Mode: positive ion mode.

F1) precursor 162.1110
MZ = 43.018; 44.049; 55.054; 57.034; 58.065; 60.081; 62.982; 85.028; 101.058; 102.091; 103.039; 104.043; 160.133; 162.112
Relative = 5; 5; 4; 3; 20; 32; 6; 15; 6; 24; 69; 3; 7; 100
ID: Composition C7H16NO3+; not identified further. Likely class: Organonitrogen compounds. Estimated probability 1.00. It comes off at 40 s.
Fragment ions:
162.112 C7H16NO3+ precursor
103.039 C4H7O3+
102.091 C5H12NO+
85.028 C4H5O2+
60.081 C3H10N+
58.065 C3H8N+
55.054 C4H7+
44.049 C2H6N+
43.018 C2H3O+

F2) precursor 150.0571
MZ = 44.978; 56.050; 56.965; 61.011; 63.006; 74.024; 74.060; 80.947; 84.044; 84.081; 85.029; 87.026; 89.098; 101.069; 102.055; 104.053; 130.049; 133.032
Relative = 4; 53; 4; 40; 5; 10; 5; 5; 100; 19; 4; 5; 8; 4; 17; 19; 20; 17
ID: Composition C5H12NO2S+; not identified further. Likely class: Carboxylic acids and derivatives. Estimated probability 1.00. It comes off at 48 s.
Fragment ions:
133.032 C5H9O2S+
104.053 C4H10NS+
102.055 C4H8NO2+
87.026 C4H7S+
85.029 C4H5O2+
84.081 C5H10N+
84.044 C4H6NO+
74.060 C3H8NO+
74.024 C2H4NO2+
61.011 C2H5S+
56.050 C3H6N+

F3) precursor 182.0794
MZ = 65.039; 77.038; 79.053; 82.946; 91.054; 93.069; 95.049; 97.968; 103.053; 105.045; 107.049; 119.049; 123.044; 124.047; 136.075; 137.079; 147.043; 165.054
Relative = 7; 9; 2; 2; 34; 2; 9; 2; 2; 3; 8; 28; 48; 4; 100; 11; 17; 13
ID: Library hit: Tyrosine; C9H11NO3; [M+H]+; NC(Cc1ccc(O)cc1)C(=O)O. Class: Organic acids and derivatives > Carboxylic acids and derivatives. It comes off at 49 s.
Fragment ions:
165.054 C9H9O3+
147.043 C9H7O2+
136.075 C8H10NO+
123.044 C7H7O2+
119.049 C8H7O+
107.049 C7H7O+
103.053 C8H7+
95.049 C6H7O+
91.054 C7H7+
77.038 C6H5+
65.039 C5H5+

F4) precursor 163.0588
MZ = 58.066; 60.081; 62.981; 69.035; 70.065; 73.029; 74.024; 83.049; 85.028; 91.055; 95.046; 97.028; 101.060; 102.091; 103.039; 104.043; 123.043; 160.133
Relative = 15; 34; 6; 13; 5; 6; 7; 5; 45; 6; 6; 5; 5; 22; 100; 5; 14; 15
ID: Composition C6H11O5+; not identified further. Estimated probability 1.00. It comes off at 55 s.
Fragment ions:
103.039 C4H7O3+
101.060 C5H9O2+
97.028 C5H5O2+
85.028 C4H5O2+
83.049 C5H7O+
73.029 C3H5O2+

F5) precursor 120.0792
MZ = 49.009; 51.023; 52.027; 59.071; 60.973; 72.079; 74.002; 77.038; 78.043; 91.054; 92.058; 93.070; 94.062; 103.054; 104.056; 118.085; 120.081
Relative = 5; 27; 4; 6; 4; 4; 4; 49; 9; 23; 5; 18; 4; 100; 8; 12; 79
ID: Composition C8H10N+; not identified further. Possibly formed in the source. Estimated probability 1.00. It comes off at 91 s.
Fragment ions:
120.081 C8H10N+ precursor
103.054 C8H7+
93.070 C7H9+
91.054 C7H7+
77.038 C6H5+
51.023 C4H3+

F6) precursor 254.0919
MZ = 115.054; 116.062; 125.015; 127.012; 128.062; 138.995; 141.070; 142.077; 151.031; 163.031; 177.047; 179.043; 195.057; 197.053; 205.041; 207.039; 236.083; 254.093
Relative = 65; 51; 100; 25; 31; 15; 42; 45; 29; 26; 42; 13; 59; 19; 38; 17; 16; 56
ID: Likely formula C13H16ClNO2 ([M+H]+, ion C13H17ClNO2+). Estimated probability 0.92. It comes off at 185 s.
Fragment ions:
254.093 C13H17ClNO2+ precursor
236.083 C13H15ClNO+
205.041 C12H10ClO+
195.057 C11H12ClO+
177.047 C11H10Cl+
163.031 C10H8Cl+
151.031 C9H8Cl+
142.077 C11H10+•
141.070 C11H9+
138.995 C7H4ClO+
128.062 C10H8+•
125.015 C7H6Cl+
116.062 C9H8+•
115.054 C9H7+
Chance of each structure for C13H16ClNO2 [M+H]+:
Cyclohexanone, 2-(2-chlorophenyl)-6-hydroxy-2-(methylamino), CNC1(c2ccccc2Cl)CCCC(O)C1=O 48%
CNC1(c2ccccc2Cl)CCC(O)CC1=O 6%
something else 46%

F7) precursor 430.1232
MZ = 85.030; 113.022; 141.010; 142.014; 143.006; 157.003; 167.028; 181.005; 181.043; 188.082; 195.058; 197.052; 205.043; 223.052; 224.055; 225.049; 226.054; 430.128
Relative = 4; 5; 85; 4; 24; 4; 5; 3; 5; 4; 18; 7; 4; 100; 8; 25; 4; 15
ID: Unassigned. It comes off at 186 s.

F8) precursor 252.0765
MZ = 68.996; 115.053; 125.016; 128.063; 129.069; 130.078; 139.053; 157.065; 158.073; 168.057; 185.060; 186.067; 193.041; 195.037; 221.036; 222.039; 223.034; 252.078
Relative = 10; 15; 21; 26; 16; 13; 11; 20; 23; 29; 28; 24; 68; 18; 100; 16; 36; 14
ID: Likely formula C13H14ClNO2 ([M+H]+, ion C13H15ClNO2+). Estimated probability 0.92. It comes off at 224 s.
Fragment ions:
252.078 C13H15ClNO2+ precursor
221.036 C12H10ClO2+
193.041 C11H10ClO+
186.067 C9H13ClNO+
185.060 C9H12ClNO+•
168.057 C9H11ClN+
157.065 C11H9O+
130.078 C10H10+•
129.069 C10H9+
128.063 C10H8+•
125.016 C7H6Cl+
115.053 C9H7+
68.996 C3HO2+

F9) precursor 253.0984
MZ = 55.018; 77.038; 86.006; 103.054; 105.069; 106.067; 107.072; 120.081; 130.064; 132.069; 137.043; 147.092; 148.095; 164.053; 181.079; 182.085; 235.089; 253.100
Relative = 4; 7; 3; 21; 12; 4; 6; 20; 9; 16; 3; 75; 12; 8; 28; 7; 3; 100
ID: Likely formula C12H16N2O2S ([M+H]+, ion C12H17N2O2S+). Likely class: Benzene and substituted derivatives. Estimated probability 0.86. It comes off at 234 s.
Fragment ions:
253.100 C12H17N2O2S+ precursor
181.079 C9H13N2S+
164.053 C9H10NS+
147.092 C9H11N2+
132.069 C8H8N2+•
130.064 C9H8N+
120.081 C8H10N+
105.069 C8H9+
103.054 C8H7+
77.038 C6H5+
55.018 C3H3O+
Chance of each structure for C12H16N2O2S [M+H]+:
Cc1cccc(C)c1N=C(N)SCCC(=O)O (in silico) 17%
something else 83%

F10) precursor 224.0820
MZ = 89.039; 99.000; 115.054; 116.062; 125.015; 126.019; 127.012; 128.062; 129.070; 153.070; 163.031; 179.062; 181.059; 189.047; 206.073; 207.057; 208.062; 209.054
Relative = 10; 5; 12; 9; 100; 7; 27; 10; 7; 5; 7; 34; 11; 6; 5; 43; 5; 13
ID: Composition C12H15ClNO+; not identified further. Likely class: Benzene and substituted derivatives. Estimated probability 1.00. It comes off at 239 s.
Fragment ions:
207.057 C12H12ClO+
206.073 C12H13ClN+
189.047 C12H10Cl+
179.062 C11H12Cl+
163.031 C10H8Cl+
129.070 C10H9+
125.015 C7H6Cl+
115.054 C9H7+
99.000 C5H4Cl+
89.039 C7H5+

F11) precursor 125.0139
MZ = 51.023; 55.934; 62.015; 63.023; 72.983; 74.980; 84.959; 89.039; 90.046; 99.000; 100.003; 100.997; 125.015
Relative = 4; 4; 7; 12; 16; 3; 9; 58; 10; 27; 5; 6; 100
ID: Composition C7H6Cl+; not identified further. Estimated probability 0.99. It comes off at 240 s.
Fragment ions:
125.015 C7H6Cl+ precursor
99.000 C5H4Cl+
90.046 C7H6+•
89.039 C7H5+
72.983 C3H2Cl+
63.023 C5H3+
51.023 C4H3+

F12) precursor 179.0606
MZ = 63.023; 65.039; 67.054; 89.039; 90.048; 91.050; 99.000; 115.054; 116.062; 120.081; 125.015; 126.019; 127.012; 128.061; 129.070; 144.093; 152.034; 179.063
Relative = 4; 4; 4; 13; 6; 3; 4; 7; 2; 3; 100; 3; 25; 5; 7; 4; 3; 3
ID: Composition C11H12Cl+; not identified further. Likely class: Benzene and substituted derivatives. Possibly formed in the source. Estimated probability 0.99. It comes off at 242 s.
Fragment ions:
179.063 C11H12Cl+ precursor
129.070 C10H9+
125.015 C7H6Cl+
115.054 C9H7+
89.039 C7H5+
67.054 C5H7+

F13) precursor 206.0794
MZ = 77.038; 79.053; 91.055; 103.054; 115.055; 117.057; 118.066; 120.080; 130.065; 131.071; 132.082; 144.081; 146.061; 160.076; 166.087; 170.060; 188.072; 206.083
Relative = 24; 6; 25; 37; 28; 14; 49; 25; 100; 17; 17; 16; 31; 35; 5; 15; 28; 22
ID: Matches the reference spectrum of Indolelactic acid. Formula C11H11NO3, ion [M+H]+, structure O=C(O)C(O)Cc1c[nH]c2ccccc12. It comes off at 266 s.
Fragment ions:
206.083 C11H12NO3+ precursor
170.060 C11H8NO+
160.076 C10H10NO+
146.061 C9H8NO+
144.081 C10H10N+
130.065 C9H8N+ indolylmethyl (quinolinium)
118.066 C8H8N+
117.057 C8H7N+•
103.054 C8H7+
91.055 C7H7+

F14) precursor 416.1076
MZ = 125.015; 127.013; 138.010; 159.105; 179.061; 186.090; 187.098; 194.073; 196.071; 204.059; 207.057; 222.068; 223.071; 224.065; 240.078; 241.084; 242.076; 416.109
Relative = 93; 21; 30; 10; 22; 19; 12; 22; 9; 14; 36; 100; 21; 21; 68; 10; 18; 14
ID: Likely formula C18H22ClNO8 ([M+H]+, ion C18H23ClNO8+). Likely class: Organooxygen compounds. Estimated probability 0.91. It comes off at 309 s.
Fragment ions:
416.109 C18H23ClNO8+ precursor
240.078 C12H15ClNO2+
222.068 C12H13ClNO+
207.057 C12H12ClO+
194.073 C11H13ClN+
187.098 C12H13NO+•
186.090 C12H12NO+
138.010 C7H5ClN+
125.015 C7H6Cl+
Chance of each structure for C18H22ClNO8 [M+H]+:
O=C(O)C1OC(ONC2(c3ccccc3Cl)CCCCC2=O)C(O)C(O)C1O (in silico) 22%
something else 78%

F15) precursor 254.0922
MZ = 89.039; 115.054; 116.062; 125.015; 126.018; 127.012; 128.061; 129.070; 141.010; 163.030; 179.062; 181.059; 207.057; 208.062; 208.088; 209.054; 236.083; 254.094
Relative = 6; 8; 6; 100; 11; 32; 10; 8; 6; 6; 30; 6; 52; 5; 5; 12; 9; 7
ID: Composition C13H17ClNO2+; not identified further. Likely class: Benzene and substituted derivatives. Estimated probability 1.00. It comes off at 316 s.
Fragment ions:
254.094 C13H17ClNO2+ precursor
236.083 C13H15ClNO+
208.088 C12H15ClN+
207.057 C12H12ClO+
179.062 C11H12Cl+
163.030 C10H8Cl+
141.010 C7H6ClO+
129.070 C10H9+
125.015 C7H6Cl+
115.054 C9H7+
89.039 C7H5+

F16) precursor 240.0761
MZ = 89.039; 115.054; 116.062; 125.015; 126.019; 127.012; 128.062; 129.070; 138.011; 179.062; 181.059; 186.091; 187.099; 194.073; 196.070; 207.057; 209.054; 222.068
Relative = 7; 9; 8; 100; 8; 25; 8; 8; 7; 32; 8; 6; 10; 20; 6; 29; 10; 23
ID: Likely formula C12H14ClNO2 ([M+H]+, ion C12H15ClNO2+). Estimated probability 0.97. It comes off at 317 s.
Fragment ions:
222.068 C12H13ClNO+
194.073 C11H13ClN+
187.099 C12H13NO+•
186.091 C12H12NO+
179.062 C11H12Cl+
138.011 C7H5ClN+
129.070 C10H9+
125.015 C7H6Cl+
115.054 C9H7+
89.039 C7H5+
Chance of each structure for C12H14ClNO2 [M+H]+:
O=C1CCCCC1(NO)c1ccccc1Cl (in silico) 17%
1-(2-chlorophenyl)-N-hydroxycyclopentane-1-carboxamide, O=C(NO)C1(c2ccccc2Cl)CCCC1 6%
Hydroxynorketamine, NC1(c2ccccc2Cl)CCCC(O)C1=O 5%
something else 72%

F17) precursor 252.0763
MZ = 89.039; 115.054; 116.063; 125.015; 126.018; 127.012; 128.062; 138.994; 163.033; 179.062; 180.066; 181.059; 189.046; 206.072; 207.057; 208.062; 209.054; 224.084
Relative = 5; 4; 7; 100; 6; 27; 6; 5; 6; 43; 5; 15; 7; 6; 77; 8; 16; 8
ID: Composition C13H15ClNO2+; not identified further. Likely class: Benzene and substituted derivatives. Estimated probability 1.00. It comes off at 350 s.
Fragment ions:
224.084 C12H15ClNO+
207.057 C12H12ClO+
206.072 C12H13ClN+
189.046 C12H10Cl+
179.062 C11H12Cl+
138.994 C7H4ClO+
125.015 C7H6Cl+
115.054 C9H7+
89.039 C7H5+

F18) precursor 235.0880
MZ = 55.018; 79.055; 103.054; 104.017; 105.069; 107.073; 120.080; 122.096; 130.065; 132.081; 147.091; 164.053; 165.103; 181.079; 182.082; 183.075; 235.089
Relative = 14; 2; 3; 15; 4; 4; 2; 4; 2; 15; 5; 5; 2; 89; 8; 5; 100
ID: Likely formula C12H14N2OS ([M+H]+, ion C12H15N2OS+). Likely class: Benzene and substituted derivatives. Estimated probability 0.96. It comes off at 356 s.
Fragment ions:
235.089 C12H15N2OS+ precursor
181.079 C9H13N2S+
164.053 C9H10NS+
147.091 C9H11N2+
132.081 C9H10N+
122.096 C8H12N+
105.069 C8H9+
104.017 C3H6NOS+
55.018 C3H3O+
Chance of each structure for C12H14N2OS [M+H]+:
2-(2,6-dimethylphenyl)imino-1,3-thiazinan-4-one, Cc1cccc(C)c1N=C1NC(=O)CCS1 49%
2-(2,4-dimethylphenyl)imino-1,3-thiazinan-4-one, Cc1ccc(N=C2NC(=O)CCS2)c(C)c1 13%
something else 38%

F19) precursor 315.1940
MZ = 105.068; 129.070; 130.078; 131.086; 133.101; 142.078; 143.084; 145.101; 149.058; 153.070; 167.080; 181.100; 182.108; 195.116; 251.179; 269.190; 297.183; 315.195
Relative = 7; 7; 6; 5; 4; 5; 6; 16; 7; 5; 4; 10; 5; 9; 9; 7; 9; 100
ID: Composition C20H27O3+; not identified further. Estimated probability 0.98. It comes off at 370 s.
Fragment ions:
315.195 C20H27O3+ precursor
297.183 C20H25O2+
269.190 C19H25O+
251.179 C19H23+
195.116 C15H15+
153.070 C12H9+
145.101 C11H13+
143.084 C11H11+
142.078 C11H10+•
133.101 C10H13+
131.086 C10H11+
130.078 C10H10+•
129.070 C10H9+
Chance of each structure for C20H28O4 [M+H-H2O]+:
CC(C)(O)c1ccc2c(c1)C(O)CC1C(C)(C(=O)O)CCCC21C 30%
something else 70%

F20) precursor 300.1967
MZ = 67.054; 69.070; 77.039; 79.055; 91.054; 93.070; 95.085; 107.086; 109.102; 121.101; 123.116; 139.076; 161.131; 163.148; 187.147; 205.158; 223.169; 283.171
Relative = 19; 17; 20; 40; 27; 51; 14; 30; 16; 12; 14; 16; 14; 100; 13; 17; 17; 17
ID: Composition C16H30NO2S+; not identified further. Estimated probability 0.93. It comes off at 390 s.
Fragment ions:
283.171 C16H27O2S+
223.169 C14H23O2+
205.158 C14H21O+
187.147 C14H19+
163.148 C12H19+
161.131 C12H17+
139.076 C8H11O2+
123.116 C9H15+
121.101 C9H13+
109.102 C8H13+
107.086 C8H11+
95.085 C7H11+
93.070 C7H9+
91.054 C7H7+
79.055 C6H7+
77.039 C6H5+
69.070 C5H9+
67.054 C5H7+

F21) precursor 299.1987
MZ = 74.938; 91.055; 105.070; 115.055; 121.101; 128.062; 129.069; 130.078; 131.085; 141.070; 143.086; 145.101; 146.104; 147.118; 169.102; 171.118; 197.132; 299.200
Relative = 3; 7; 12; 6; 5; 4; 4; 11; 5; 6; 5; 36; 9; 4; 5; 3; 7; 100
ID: Composition C20H27O2+; not identified further. Estimated probability 1.00. It comes off at 427 s.
Fragment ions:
299.200 C20H27O2+ precursor
197.132 C15H17+
169.102 C13H13+
145.101 C11H13+
143.086 C11H11+
141.070 C11H9+
131.085 C10H11+
130.078 C10H10+•
129.069 C10H9+
128.062 C10H8+•
121.101 C9H13+
115.055 C9H7+
105.070 C8H9+
91.055 C7H7+

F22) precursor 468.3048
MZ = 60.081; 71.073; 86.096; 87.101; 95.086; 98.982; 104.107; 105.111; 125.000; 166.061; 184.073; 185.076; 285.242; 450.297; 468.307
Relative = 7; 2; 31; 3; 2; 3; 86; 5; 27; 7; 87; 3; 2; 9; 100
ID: Lipid: LPC 14:0 (C22H46NO7P, [M+H]+). It comes off at 472 s.
Fragment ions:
468.307 C22H47NO7P+ precursor
450.297 C22H45NO6P+
184.073 C5H15NO4P+
125.000 C2H6O4P+
104.107 C5H14NO+
86.096 C5H12N+
60.081 C3H10N+

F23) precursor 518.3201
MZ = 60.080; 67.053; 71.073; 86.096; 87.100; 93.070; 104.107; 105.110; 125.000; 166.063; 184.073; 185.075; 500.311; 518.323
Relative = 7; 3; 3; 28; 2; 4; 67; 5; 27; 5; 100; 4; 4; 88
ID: Fragments are those of a lysophosphatidylcholine. Mass fits LPC 18:3, C26H48NO7P, as [M+H]+. It comes off at 481 s.
Fragment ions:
518.323 C26H49NO7P+ precursor
184.073 C5H15NO4P+
166.063 C5H13NO3P+
125.000 C2H6O4P+
104.107 C5H14NO+
86.096 C5H12N+
60.080 C3H10N+

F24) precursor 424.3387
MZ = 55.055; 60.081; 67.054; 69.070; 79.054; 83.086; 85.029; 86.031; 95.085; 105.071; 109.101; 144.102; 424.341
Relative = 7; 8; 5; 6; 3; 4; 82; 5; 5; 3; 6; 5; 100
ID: Composition C25H46NO4+; not identified further. Likely class: Fatty Acyls. Estimated probability 1.00. It comes off at 482 s.
Fragment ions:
424.341 C25H46NO4+ precursor
144.102 C7H14NO2+
109.101 C8H13+
95.085 C7H11+
85.029 C4H5O2+
83.086 C6H11+
79.054 C6H7+
69.070 C5H9+
67.054 C5H7+
60.081 C3H10N+
55.055 C4H7+

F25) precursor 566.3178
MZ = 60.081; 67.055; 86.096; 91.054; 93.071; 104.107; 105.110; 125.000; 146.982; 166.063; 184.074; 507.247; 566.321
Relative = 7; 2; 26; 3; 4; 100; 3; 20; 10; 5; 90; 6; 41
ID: Composition C28H50NNaO7P+; not identified further. Likely class: Glycerophospholipids. Estimated probability 0.98. It comes off at 503 s.
Fragment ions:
566.321 C28H50NNaO7P+ precursor
507.247 C25H41NaO7P+
146.982 C2H5NaO4P+
104.107 C5H14NO+
86.096 C5H12N+
60.081 C3H10N+

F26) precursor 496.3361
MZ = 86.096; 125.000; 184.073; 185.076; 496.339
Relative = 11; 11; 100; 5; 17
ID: Composition C24H51NO7P+; not identified further. Likely class: Glycerophospholipids. Estimated probability 1.00. It comes off at 510 s.
Fragment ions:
496.339 C24H51NO7P+ precursor
184.073 C5H15NO4P+
125.000 C2H6O4P+
86.096 C5H12N+

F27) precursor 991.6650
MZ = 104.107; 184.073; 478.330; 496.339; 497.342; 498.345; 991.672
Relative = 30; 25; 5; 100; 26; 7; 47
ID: Composition C48H101N2O14P2+; not identified further. Likely class: Glycerophospholipids. Estimated probability 0.98. It comes off at 519 s.
Fragment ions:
991.672 C48H101N2O14P2+ precursor
184.073 C5H15NO4P+
104.107 C5H14NO+

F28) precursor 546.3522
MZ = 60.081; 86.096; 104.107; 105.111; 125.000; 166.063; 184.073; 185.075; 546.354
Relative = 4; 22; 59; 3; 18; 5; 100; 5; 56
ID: lysophosphatidylcholine; LPC 20:3; C28H52NO7P; [M+H]+. It comes off at 520 s.
Fragment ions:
546.354 C28H53NO7P+ precursor
184.073 C5H15NO4P+
166.063 C5H13NO3P+
125.000 C2H6O4P+
104.107 C5H14NO+
86.096 C5H12N+
60.081 C3H10N+

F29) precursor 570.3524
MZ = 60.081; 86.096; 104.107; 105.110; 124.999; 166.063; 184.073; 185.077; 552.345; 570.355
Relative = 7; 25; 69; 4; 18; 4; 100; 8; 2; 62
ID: Fragments are those of a lysophosphatidylcholine. Mass fits LPC 22:5, C30H52NO7P, as [M+H]+. It comes off at 523 s.
Fragment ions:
570.355 C30H53NO7P+ precursor
184.073 C5H15NO4P+
166.063 C5H13NO3P+
124.999 C2H6O4P+
104.107 C5H14NO+
86.096 C5H12N+
60.081 C3H10N+

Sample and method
Source: Mus musculus
Acquired on: impact II
Preparation in this study: 10 mg tissue extracted with acetonitrile:methanol:water 2:2:1, dried, resuspended in acetonitrile-water 1:1; RP C18 UHPLC (BEH C18) on Bruker Impact II QTOF, positive mode.
Run details: method: reversed-phase C18, positive mode, Impact II QTOF
Dataset: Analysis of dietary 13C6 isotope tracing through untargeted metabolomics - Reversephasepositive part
Tags: Kidney
Repository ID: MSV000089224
